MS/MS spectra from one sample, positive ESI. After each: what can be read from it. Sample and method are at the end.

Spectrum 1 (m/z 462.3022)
<peak mz="81.070" i="23"/> (C6H9+) | <peak mz="95.086" i="23"/> (C7H11+) | <peak mz="105.070" i="25"/> (C8H9+) | <peak mz="107.086" i="20"/> (C8H11+) | <peak mz="119.086" i="20"/> (C9H11+) |
<peak mz="126.022" i="100"/> (C2H8NO3S+) | <peak mz="145.101" i="22"/> (C11H13+) | <peak mz="157.101" i="24"/> (C12H13+) | <peak mz="159.117" i="28"/> (C12H15+) | <peak mz="199.148" i="20"/> (C15H19+) |
<peak mz="209.132" i="24"/> | <peak mz="213.163" i="28"/> (C16H21+) | <peak mz="319.241" i="28"/> | <peak mz="337.252" i="67"/>
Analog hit: Taurodeoxycholic acid | CC(CCC(=O)NCCS(=O)(=O)O)C1CCC2C3CCC4CC(O)CCC4(C)C3CC(O)C12C | [M+H-2H2O]+ | delta -1.9793 | +CH2 -O. That gives C27H44NO3S+. The formula is firmer than the structure. Retention time: 165 s.

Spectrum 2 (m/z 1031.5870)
<peak mz="72.081" i="16"/> (C4H10N+) | <peak mz="84.081" i="36"/> (C5H10N+) | <peak mz="86.097" i="29"/> (C5H12N+) | <peak mz="110.071" i="30"/> | <peak mz="120.081" i="16"/> (C8H10N+) |
<peak mz="126.022" i="41"/> (C2H8NO3S+) | <peak mz="129.102" i="18"/> (C6H13N2O+) | <peak mz="209.132" i="17"/> | <peak mz="227.143" i="12"/> (C16H19O+) | <peak mz="319.241" i="16"/> |
<peak mz="337.252" i="28"/> | <peak mz="462.267" i="100"/> | <peak mz="480.277" i="49"/> | <peak mz="498.288" i="24"/>
Composition C52H91N2O14S2+; not identified further. Likely class: Steroids and steroid derivatives. (p = 1.00). Retention time: 165 s.
Possible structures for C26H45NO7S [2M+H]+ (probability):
Taurocholic acid, CC(CCC(=O)NCCS(=O)(=O)O)C1CCC2C3C(O)CC4CC(O)CCC4(C)C3CC(O)C12C (0.30)
not listed (0.70)

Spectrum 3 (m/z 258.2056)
<peak mz="55.055" i="12"/> (C4H7+) | <peak mz="57.071" i="16"/> (C4H9+) | <peak mz="58.066" i="11"/> (C3H8N+) | <peak mz="62.061" i="9"/> (C2H8NO+ (loss of C12H20O2)) | <peak mz="69.071" i="10"/> (C5H9+ (loss of C9H19NO3)) |
<peak mz="81.070" i="15"/> (C6H9+ (loss of C8H19NO3)) | <peak mz="83.086" i="13"/> (C6H11+ (loss of C8H17NO3)) | <peak mz="95.086" i="15"/> (C7H11+ (loss of C7H17NO3)) | <peak mz="97.101" i="10"/> (C7H13+ (loss of C7H15NO3)) | <peak mz="104.108" i="11"/> (C5H14NO+ (loss of C9H14O2)) |
<peak mz="107.086" i="9"/> (C8H11+ (loss of C6H17NO3)) | <peak mz="163.148" i="17"/> (C12H19+ (loss of C2H9NO3)) | <peak mz="180.175" i="15"/> (C12H22N+ (loss of C2H6O3)) | <peak mz="226.180" i="100"/> (C13H24NO2+ (loss of CH4O))
Likely formula C14H27NO3 ([M+H]+, ion C14H28NO3+). (p = 0.96). Retention time: 166 s.

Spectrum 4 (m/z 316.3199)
<peak mz="57.071" i="16"/> (C4H9+) | <peak mz="70.066" i="12"/> | <peak mz="71.086" i="9"/> (C5H11+) | <peak mz="85.102" i="5"/> (C6H13+) | <peak mz="88.076" i="20"/> |
<peak mz="106.086" i="30"/> | <peak mz="316.320" i="100"/> (precursor)
Composition C19H42NO2+; not identified further. (p = 1.00). Retention time: 166 s.

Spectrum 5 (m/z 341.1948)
<peak mz="57.071" i="21"/> (C4H9+) | <peak mz="70.065" i="13"/> | <peak mz="71.050" i="22"/> (C4H7O+) | <peak mz="81.070" i="18"/> (C6H9+) | <peak mz="83.050" i="20"/> (C5H7O+) |
<peak mz="95.086" i="16"/> (C7H11+) | <peak mz="101.060" i="15"/> (C5H9O2+) | <peak mz="107.049" i="84"/> (C7H7O+) | <peak mz="149.060" i="58"/> (C9H9O2+ (loss of C9H20O4)) | <peak mz="163.112" i="60"/> (C11H15O+ (loss of C7H14O5)) |
<peak mz="267.122" i="100"/> (C14H19O5+ (loss of C4H10O)) | <peak mz="285.133" i="15"/> (C14H21O6+ (loss of C4H8)) | <peak mz="323.183" i="20"/> | <peak mz="323.304" i="18"/>
Precursor ion composition C18H29O6+; no structure assigned. Retention time: 167 s.

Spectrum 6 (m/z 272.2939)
<peak mz="57.071" i="21"/> (C4H9+) | <peak mz="62.061" i="19"/> (C2H8NO+) | <peak mz="71.086" i="12"/> (C5H11+) | <peak mz="85.102" i="6"/> (C6H13+ (loss of C11H25NO)) | <peak mz="226.253" i="2"/> (C15H32N+ (loss of C2H6O)) |
<peak mz="254.211" i="1"/> | <peak mz="254.283" i="1"/> | <peak mz="272.294" i="100"/> (precursor)
Likely formula C17H37NO ([M+H]+, ion C17H38NO+). (p = 0.99). Retention time: 167 s.
Possible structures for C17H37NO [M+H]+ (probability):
CCCCCCCCCCCCCC(C)NCCO (in silico) (0.12)
2-pentadecoxyethanamine, CCCCCCCCCCCCCCCOCCN (0.10)
not listed (0.78)

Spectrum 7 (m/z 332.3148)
<peak mz="56.050" i="15"/> (C3H6N+) | <peak mz="57.071" i="18"/> (C4H9+) | <peak mz="58.066" i="10"/> (C3H8N+) | <peak mz="60.045" i="2"/> (C2H6NO+) | <peak mz="71.086" i="11"/> (C5H11+) |
<peak mz="74.061" i="16"/> (C3H8NO+) | <peak mz="85.102" i="6"/> (C6H13+) | <peak mz="86.060" i="2"/> (C4H8NO+) | <peak mz="88.076" i="15"/> (C4H10NO+) | <peak mz="118.086" i="6"/> (C5H12NO2+) |
<peak mz="122.081" i="22"/> (C4H12NO3+) | <peak mz="284.294" i="10"/> (C18H38NO+ (loss of CH4O2)) | <peak mz="314.304" i="1"/> | <peak mz="332.315" i="100"/> (precursor)
Composition C19H42NO3+; not identified further. (p = 0.95). Retention time: 168 s.

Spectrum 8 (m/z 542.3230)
<peak mz="60.081" i="10"/> (C3H10N+) | <peak mz="71.073" i="3"/> | <peak mz="86.097" i="38"/> (C5H12N+) | <peak mz="104.107" i="32"/> (C5H14NO+) | <peak mz="125.000" i="24"/> (C2H6O4P+) |
<peak mz="184.073" i="100"/> (C5H15NO4P+) | <peak mz="542.324" i="11"/> (precursor)
Fragments are those of a lysophosphatidylcholine. Mass fits LPC 20:5, C28H48NO7P, as [M+H]+. Double-bond position and branching are not determined. Retention time: 168 s.

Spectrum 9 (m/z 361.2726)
<peak mz="55.055" i="30"/> (C4H7+) | <peak mz="57.034" i="28"/> (C3H5O+) | <peak mz="67.055" i="100"/> (C5H7+) | <peak mz="69.070" i="30"/> (C5H9+) | <peak mz="79.055" i="72"/> (C6H7+) |
<peak mz="81.070" i="74"/> (C6H9+) | <peak mz="91.055" i="94"/> (C7H7+) | <peak mz="93.070" i="68"/> (C7H9+) | <peak mz="95.086" i="52"/> (C7H11+) | <peak mz="105.070" i="49"/> (C8H9+) |
<peak mz="107.086" i="29"/> (C8H11+) | <peak mz="119.086" i="43"/> (C9H11+) | <peak mz="133.101" i="26"/> (C10H13+) | <peak mz="361.273" i="91"/> (precursor)
Composition C23H37O3+; not identified further. (p = 1.00). Retention time: 168 s.

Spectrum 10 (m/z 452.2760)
<peak mz="55.055" i="10"/> (C4H7+) | <peak mz="57.034" i="6"/> (C3H5O+) | <peak mz="57.071" i="5"/> (C4H9+) | <peak mz="62.061" i="12"/> (C2H8NO+) | <peak mz="67.055" i="8"/> (C5H7+) |
<peak mz="69.070" i="17"/> (C5H9+) | <peak mz="81.070" i="12"/> (C6H9+) | <peak mz="83.086" i="11"/> (C6H11+) | <peak mz="93.070" i="6"/> (C7H9+) | <peak mz="95.086" i="9"/> (C7H11+) |
<peak mz="97.102" i="6"/> (C7H13+) | <peak mz="121.101" i="6"/> (C9H13+) | <peak mz="280.263" i="5"/> (C18H34NO+ (loss of C3H9O6P)) | <peak mz="311.257" i="100"/> (C19H35O3+ (loss of C2H8NO4P))
LPE 16:1, C21H42NO7P, [M+H]+; lysophosphatidylethanolamine by its class-specific fragments. Retention time: 169 s.

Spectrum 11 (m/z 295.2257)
<peak mz="55.055" i="37"/> (C4H7+) | <peak mz="67.055" i="68"/> (C5H7+) | <peak mz="69.070" i="27"/> (C5H9+) | <peak mz="71.086" i="58"/> (C5H11+) | <peak mz="79.055" i="34"/> (C6H7+) |
<peak mz="81.070" i="48"/> (C6H9+) | <peak mz="91.055" i="29"/> (C7H7+) | <peak mz="93.070" i="39"/> (C7H9+) | <peak mz="95.086" i="35"/> (C7H11+) | <peak mz="97.101" i="27"/> (C7H13+ (loss of C11H18O3)) |
<peak mz="99.081" i="39"/> (C6H11O+ (loss of C12H20O2)) | <peak mz="107.086" i="27"/> (C8H11+ (loss of C10H20O3)) | <peak mz="151.112" i="38"/> (C10H15O+ (loss of C8H16O2)) | <peak mz="277.216" i="100"/> (C18H29O2+ (loss of H2O))
Composition C18H31O3+; not identified further. (p = 1.00). Retention time: 169 s.

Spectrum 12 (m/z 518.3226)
<peak mz="60.081" i="13"/> (C3H10N+) | <peak mz="71.074" i="5"/> | <peak mz="86.097" i="45"/> (C5H12N+) | <peak mz="104.107" i="79"/> (C5H14NO+) | <peak mz="125.000" i="24"/> (C2H6O4P+) |
<peak mz="184.073" i="100"/> (C5H15NO4P+) | <peak mz="464.268" i="4"/> | <peak mz="500.312" i="6"/> (C26H47NO6P+ (loss of H2O)) | <peak mz="518.323" i="33"/> (precursor)
LPC 18:3, C26H48NO7P, [M+H]+; lysophosphatidylcholine by its class-specific fragments. Retention time: 169 s.

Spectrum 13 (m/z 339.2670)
<peak mz="55.055" i="14"/> (C4H7+) | <peak mz="67.055" i="13"/> (C5H7+) | <peak mz="69.070" i="19"/> (C5H9+) | <peak mz="81.070" i="21"/> (C6H9+) | <peak mz="83.086" i="12"/> (C6H11+) |
<peak mz="93.070" i="13"/> (C7H9+) | <peak mz="95.086" i="20"/> (C7H11+) | <peak mz="105.070" i="10"/> (C8H9+) | <peak mz="107.086" i="13"/> (C8H11+) | <peak mz="109.101" i="10"/> (C8H13+) |
<peak mz="121.101" i="11"/> (C9H13+) | <peak mz="159.117" i="13"/> (C12H15+ (loss of C12H20O)) | <peak mz="321.257" i="63"/> (C24H33+ (loss of H2O)) | <peak mz="339.269" i="100"/> (precursor)
Best ion formula, uncertain: C24H35O+. Possibly formed in the source. (p = 0.86). Retention time: 170 s.

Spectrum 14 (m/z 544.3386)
<peak mz="60.081" i="7"/> (C3H10N+) | <peak mz="86.097" i="33"/> (C5H12N+) | <peak mz="104.107" i="16"/> (C5H14NO+) | <peak mz="125.000" i="22"/> | <peak mz="184.073" i="100"/> |
<peak mz="544.339" i="8"/> (precursor)
Composition C26H52NNaO7P+; not identified further. This ion alone may not settle the call. (p = 0.91). Retention time: 171 s.

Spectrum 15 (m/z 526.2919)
<peak mz="62.061" i="7"/> (C2H8NO+) | <peak mz="67.055" i="25"/> (C5H7+) | <peak mz="79.055" i="21"/> (C6H7+) | <peak mz="81.070" i="13"/> (C6H9+) | <peak mz="88.040" i="10"/> (C3H6NO2+) |
<peak mz="91.055" i="24"/> (C7H7+) | <peak mz="93.070" i="16"/> (C7H9+) | <peak mz="95.086" i="9"/> (C7H11+) | <peak mz="98.984" i="7"/> (H4O4P+) | <peak mz="105.070" i="13"/> (C8H9+) |
<peak mz="119.086" i="7"/> (C9H11+) | <peak mz="131.085" i="8"/> (C10H11+) | <peak mz="341.304" i="15"/> | <peak mz="385.273" i="100"/>
lysophosphatidylethanolamine; LPE 22:6; C27H44NO7P; [M+H]+. Retention time: 171 s.

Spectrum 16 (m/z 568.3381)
<peak mz="60.081" i="12"/> (C3H10N+) | <peak mz="71.073" i="5"/> | <peak mz="86.097" i="43"/> (C5H12N+) | <peak mz="98.984" i="4"/> | <peak mz="104.107" i="40"/> (C5H14NO+) |
<peak mz="125.000" i="27"/> (C2H6O4P+) | <peak mz="184.073" i="100"/> (C5H15NO4P+) | <peak mz="568.339" i="12"/> (precursor)
LPC 22:6, C30H50NO7P, [M+H]+; lysophosphatidylcholine by its class-specific fragments. The chain is known only by its carbons and double bonds. Retention time: 171 s.

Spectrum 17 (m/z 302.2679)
<peak mz="57.071" i="44"/> (C4H9+) | <peak mz="60.045" i="5"/> (C2H6NO+) | <peak mz="70.066" i="20"/> (C4H8N+) | <peak mz="71.086" i="31"/> (C5H11+) | <peak mz="73.029" i="4"/> (C3H5O2+) |
<peak mz="85.102" i="14"/> (C6H13+) | <peak mz="86.097" i="3"/> | <peak mz="88.076" i="100"/> (C4H10NO+) | <peak mz="106.086" i="69"/> (C4H12NO2+ (loss of C13H24O)) | <peak mz="241.216" i="33"/> (C15H29O2+ (loss of C2H7NO)) |
<peak mz="284.294" i="5"/> | <peak mz="302.269" i="66"/> (precursor)
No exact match. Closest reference: Lauryl diethanolamide, CCCCCCCCCCCC(=O)N(CCO)CCO ([M+H]+ 288.2533), shifted by +14.0157 (+CH2). Ion C17H36NO3+, neutral C17H35NO3. Reads as one more CH2 (methylated form or homolog). The formula is firmer than the structure. Retention time: 171 s.

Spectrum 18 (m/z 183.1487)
<peak mz="55.055" i="6"/> (C4H7+ (loss of C6H12N2O)) | <peak mz="57.071" i="41"/> (C4H9+ (loss of C6H10N2O)) | <peak mz="72.081" i="100"/> (C4H10N+ (loss of C6H9NO)) | <peak mz="83.050" i="11"/> (C5H7O+ (loss of C5H12N2)) | <peak mz="84.081" i="3"/> |
<peak mz="95.050" i="4"/> | <peak mz="100.076" i="96"/> (C5H10NO+ (loss of C5H9N)) | <peak mz="105.034" i="13"/> | <peak mz="113.964" i="10"/> | <peak mz="118.967" i="5"/> |
<peak mz="123.044" i="3"/> | <peak mz="156.138" i="8"/> (C9H18NO+ (loss of HCN)) | <peak mz="183.150" i="3"/> (precursor)
Composition C10H19N2O+; not identified further. (p = 1.00). Retention time: 172 s.

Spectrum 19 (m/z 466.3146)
<peak mz="76.040" i="25"/> (C2H6NO2+) | <peak mz="81.070" i="17"/> (C6H9+) | <peak mz="86.097" i="18"/> | <peak mz="95.086" i="18"/> (C7H11+) | <peak mz="104.107" i="24"/> |
<peak mz="107.086" i="17"/> (C8H11+) | <peak mz="119.086" i="16"/> (C9H11+) | <peak mz="159.117" i="15"/> (C12H15+) | <peak mz="209.132" i="17"/> (C16H17+) | <peak mz="319.242" i="19"/> (C24H31+ (loss of C2H13NO6)) |
<peak mz="325.274" i="18"/> | <peak mz="337.252" i="40"/> (C24H33O+ (loss of C2H11NO5)) | <peak mz="412.284" i="100"/> (C26H38NO3+ (loss of 3 H2O)) | <peak mz="430.294" i="33"/> (C26H40NO4+ (loss of 2 H2O))
Tentative: glycocholic acid (C26H43NO6, [M+H]+), CC(CCC(=O)NCC(=O)O)C1CCC2C3C(O)CC4CC(O)CCC4(C)C3CC(O)C12C, or a close isomer. Retention time: 173 s.

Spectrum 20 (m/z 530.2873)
<peak mz="57.034" i="54"/> (C3H5O+) | <peak mz="67.055" i="59"/> (C5H7+) | <peak mz="69.070" i="20"/> (C5H9+) | <peak mz="79.055" i="44"/> (C6H7+) | <peak mz="81.070" i="46"/> (C6H9+) |
<peak mz="91.055" i="66"/> (C7H7+) | <peak mz="93.070" i="41"/> (C7H9+) | <peak mz="95.086" i="36"/> (C7H11+) | <peak mz="103.039" i="100"/> (C4H7O3+) | <peak mz="105.070" i="37"/> (C8H9+) |
<peak mz="119.086" i="32"/> (C9H11+) | <peak mz="203.179" i="18"/> (C15H23+) | <peak mz="389.267" i="84"/> | <peak mz="389.305" i="67"/> (C25H41O3+ (loss of CH4NO5P))
Composition C26H45NO8P+; not identified further. (p = 0.92). Retention time: 174 s.

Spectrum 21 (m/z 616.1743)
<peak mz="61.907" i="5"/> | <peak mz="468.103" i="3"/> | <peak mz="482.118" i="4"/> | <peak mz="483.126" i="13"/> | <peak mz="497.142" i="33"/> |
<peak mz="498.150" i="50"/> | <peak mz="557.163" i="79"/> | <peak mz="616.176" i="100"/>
No annotation. Retention time: 174 s.

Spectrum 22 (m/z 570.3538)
<peak mz="60.081" i="10"/> (C3H10N+) | <peak mz="67.055" i="6"/> (C5H7+) | <peak mz="79.055" i="5"/> (C6H7+) | <peak mz="86.097" i="39"/> (C5H12N+) | <peak mz="88.040" i="7"/> (C3H6NO2+) |
<peak mz="91.055" i="7"/> (C7H7+) | <peak mz="93.070" i="5"/> (C7H9+) | <peak mz="98.984" i="7"/> (H4O4P+) | <peak mz="104.107" i="44"/> (C5H14NO+) | <peak mz="105.070" i="4"/> (C8H9+) |
<peak mz="125.000" i="24"/> (C2H6O4P+) | <peak mz="184.073" i="100"/> (C5H15NO4P+) | <peak mz="385.273" i="14"/> | <peak mz="570.355" i="17"/> (precursor)
lysophosphatidylcholine; LPC 22:5; C30H52NO7P; [M+H]+. Retention time: 175 s.

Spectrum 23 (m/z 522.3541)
<peak mz="60.081" i="11"/> (C3H10N+) | <peak mz="71.074" i="4"/> | <peak mz="86.097" i="41"/> (C5H12N+) | <peak mz="98.984" i="4"/> | <peak mz="104.107" i="59"/> (C5H14NO+) |
<peak mz="125.000" i="24"/> (C2H6O4P+) | <peak mz="184.073" i="100"/> (C5H15NO4P+) | <peak mz="337.273" i="6"/> (C21H37O3+ (loss of C5H16NO4P)) | <peak mz="504.343" i="5"/> | <peak mz="522.355" i="27"/> (precursor)
lysophosphatidylcholine; LPC 18:1; C26H52NO7P; [M+H]+. Retention time: 175 s.

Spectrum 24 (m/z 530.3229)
<peak mz="55.055" i="7"/> (C4H7+) | <peak mz="57.034" i="8"/> (C3H5O+) | <peak mz="67.055" i="24"/> (C5H7+) | <peak mz="69.070" i="10"/> (C5H9+) | <peak mz="79.055" i="15"/> (C6H7+) |
<peak mz="81.070" i="22"/> (C6H9+) | <peak mz="91.055" i="19"/> (C7H7+) | <peak mz="93.070" i="17"/> (C7H9+) | <peak mz="95.086" i="15"/> (C7H11+) | <peak mz="103.039" i="8"/> (C4H7O3+) |
<peak mz="105.070" i="10"/> (C8H9+) | <peak mz="107.086" i="7"/> (C8H11+) | <peak mz="119.086" i="8"/> (C9H11+) | <peak mz="389.305" i="100"/> (C25H41O3+ (loss of C2H8NO4P))
Fragments are those of a lysophosphatidylethanolamine. Mass fits LPE 22:4, C27H48NO7P, as [M+H]+. Retention time: 175 s.

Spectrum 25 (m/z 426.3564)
<peak mz="60.081" i="10"/> (C3H10N+) | <peak mz="85.029" i="100"/> (C4H5O2+) | <peak mz="355.263" i="9"/> | <peak mz="373.273" i="4"/> | <peak mz="426.357" i="63"/> (precursor)
Composition C25H48NO4+; not identified further. Likely class: Fatty Acyls. (p = 1.00). Retention time: 176 s.

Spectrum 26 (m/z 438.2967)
<peak mz="55.055" i="9"/> | <peak mz="56.050" i="6"/> | <peak mz="57.071" i="5"/> | <peak mz="58.066" i="5"/> | <peak mz="69.070" i="8"/> |
<peak mz="83.086" i="7"/> (C6H11+) | <peak mz="84.081" i="28"/> (C5H10N+) | <peak mz="98.985" i="7"/> (H4O4P+) | <peak mz="155.010" i="8"/> (C3H8O5P+) | <peak mz="266.284" i="100"/> (C18H36N+ (loss of C3H9O6P)) |
<peak mz="284.294" i="52"/> (C18H38NO+ (loss of C3H7O5P)) | <peak mz="364.260" i="6"/> (C18H39NO4P+ (loss of C3H6O2)) | <peak mz="420.287" i="33"/> (C21H43NO5P+ (loss of H2O)) | <peak mz="438.297" i="84"/> (precursor)
C21H44NO6P, [M+H]+: LPE O-16:1 or an isomer (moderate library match). Retention time: 176 s.

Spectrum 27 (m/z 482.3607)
<peak mz="57.071" i="5"/> (C4H9+) | <peak mz="60.081" i="11"/> (C3H10N+) | <peak mz="71.074" i="4"/> | <peak mz="81.070" i="4"/> | <peak mz="86.097" i="27"/> (C5H12N+) |
<peak mz="95.086" i="5"/> | <peak mz="104.107" i="100"/> (C5H14NO+) | <peak mz="107.086" i="3"/> | <peak mz="125.000" i="16"/> (C2H6O4P+) | <peak mz="126.022" i="10"/> |
<peak mz="184.073" i="18"/> (C5H15NO4P+) | <peak mz="341.303" i="11"/> | <peak mz="464.282" i="20"/> | <peak mz="482.361" i="35"/> (precursor)
C24H52NO6P, [M+H]+: LPC O-16:0 or an isomer (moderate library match). Retention time: 176 s.

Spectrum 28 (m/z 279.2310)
<peak mz="55.055" i="7"/> (C4H7+) | <peak mz="67.055" i="100"/> (C5H7+) | <peak mz="69.070" i="10"/> (C5H9+) | <peak mz="79.055" i="11"/> (C6H7+) | <peak mz="81.070" i="100"/> (C6H9+ (loss of C12H22O2)) |
<peak mz="93.070" i="11"/> (C7H9+ (loss of C11H22O2)) | <peak mz="95.086" i="85"/> (C7H11+ (loss of C11H20O2)) | <peak mz="107.086" i="8"/> (C8H11+ (loss of C10H20O2)) | <peak mz="109.101" i="25"/> (C8H13+ (loss of C10H18O2)) | <peak mz="123.117" i="14"/> (C9H15+ (loss of C9H16O2)) |
<peak mz="137.132" i="14"/> (C10H17+ (loss of C8H14O2)) | <peak mz="149.023" i="13"/> | <peak mz="173.132" i="7"/> | <peak mz="279.231" i="44"/> (precursor)
Composition C18H31O2+; not identified further. (p = 1.00). Retention time: 177 s.

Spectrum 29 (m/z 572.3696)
<peak mz="60.081" i="10"/> (C3H10N+) | <peak mz="67.055" i="7"/> (C5H7+) | <peak mz="71.074" i="4"/> | <peak mz="81.070" i="6"/> (C6H9+) | <peak mz="86.097" i="44"/> (C5H12N+) |
<peak mz="88.040" i="8"/> (C3H6NO2+) | <peak mz="91.055" i="5"/> (C7H7+) | <peak mz="93.070" i="5"/> (C7H9+) | <peak mz="98.984" i="9"/> (H4O4P+) | <peak mz="104.107" i="45"/> (C5H14NO+) |
<peak mz="125.000" i="22"/> (C2H6O4P+) | <peak mz="184.073" i="100"/> (C5H15NO4P+) | <peak mz="387.288" i="13"/> | <peak mz="572.372" i="18"/> (precursor)
Lipid: LPC 22:4 (C30H54NO7P, [M+H]+). Retention time: 177 s.

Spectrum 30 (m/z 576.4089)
<peak mz="57.071" i="90"/> (C4H9+) | <peak mz="87.044" i="18"/> (C4H7O2+) | <peak mz="89.060" i="100"/> (C4H9O2+) | <peak mz="121.065" i="43"/> (C8H9O+) | <peak mz="133.086" i="58"/> (C6H13O3+) |
<peak mz="147.080" i="16"/> (C10H11O+) | <peak mz="165.091" i="14"/> (C10H13O2+) | <peak mz="177.112" i="23"/> (C8H17O4+) | <peak mz="233.190" i="25"/> (C16H25O+) | <peak mz="277.216" i="37"/> (C18H29O2+) |
<peak mz="321.242" i="14"/> | <peak mz="447.259" i="21"/> (C22H39O9+ (loss of C8H19N)) | <peak mz="559.384" i="47"/> (C30H55O9+ (loss of NH3)) | <peak mz="576.410" i="20"/> (precursor)
Composition C30H58NO9+; not identified further. (p = 1.00). Retention time: 178 s.

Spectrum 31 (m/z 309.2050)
<peak mz="55.019" i="18"/> (C3H3O+) | <peak mz="57.071" i="25"/> (C4H9+) | <peak mz="85.029" i="92"/> (C4H5O2+) | <peak mz="87.044" i="29"/> (C4H7O2+) | <peak mz="115.039" i="100"/> (C5H7O3+ (loss of C13H22O)) |
<peak mz="133.101" i="13"/> (C10H13+ (loss of C8H16O4)) | <peak mz="137.060" i="8"/> (C8H9O2+ (loss of C10H20O2)) | <peak mz="161.096" i="11"/> (C11H13O+ (loss of C7H16O3)) | <peak mz="165.054" i="12"/> (C9H9O3+ (loss of C9H20O)) | <peak mz="175.112" i="28"/> (C12H15O+ (loss of C6H14O3)) |
<peak mz="193.122" i="12"/> (C12H17O2+ (loss of C6H12O2)) | <peak mz="221.117" i="89"/> (C13H17O3+ (loss of C5H12O)) | <peak mz="253.143" i="20"/> (C14H21O4+ (loss of C4H8)) | <peak mz="309.204" i="18"/> (precursor)
Likely formula C18H28O4 ([M+H]+, ion C18H29O4+). (p = 0.82). Retention time: 179 s.

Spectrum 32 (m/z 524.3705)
<peak mz="57.071" i="3"/> | <peak mz="60.081" i="16"/> (C3H10N+) | <peak mz="71.074" i="6"/> | <peak mz="86.097" i="52"/> (C5H12N+) | <peak mz="98.984" i="4"/> |
<peak mz="104.107" i="97"/> (C5H14NO+) | <peak mz="125.000" i="29"/> (C2H6O4P+) | <peak mz="184.073" i="100"/> (C5H15NO4P+) | <peak mz="339.289" i="5"/> (C21H39O3+ (loss of C5H16NO4P)) | <peak mz="506.360" i="7"/> (C26H53NO6P+ (loss of H2O)) |
<peak mz="524.371" i="41"/> (precursor)
Fragments are those of a lysophosphatidylcholine. Mass fits LPC 18:0, C26H54NO7P, as [M+H]+. Retention time: 179 s.

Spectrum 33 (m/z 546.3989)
<peak mz="57.071" i="29"/> (C4H9+) | <peak mz="71.086" i="52"/> (C5H11+) | <peak mz="85.102" i="25"/> (C6H13+) | <peak mz="86.097" i="25"/> | <peak mz="89.060" i="92"/> |
<peak mz="91.055" i="26"/> (C7H7+) | <peak mz="104.107" i="100"/> | <peak mz="121.065" i="33"/> (C8H9O+) | <peak mz="133.086" i="62"/> | <peak mz="291.231" i="30"/> (C19H31O2+) |
<peak mz="361.273" i="38"/> | <peak mz="403.232" i="35"/> (C20H35O8+ (loss of C9H21N)) | <peak mz="487.279" i="37"/> | <peak mz="529.374" i="44"/> (C29H53O8+ (loss of NH3))
Composition C29H56NO8+; not identified further. (p = 0.98). Retention time: 181 s.

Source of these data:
Organism or sample type: Golden Syrian hamster
Mass spectrometer: Q Exactive Plus
Material: gut
Health: infected with Leishmania donovani
Treatment: no antibiotics
Method: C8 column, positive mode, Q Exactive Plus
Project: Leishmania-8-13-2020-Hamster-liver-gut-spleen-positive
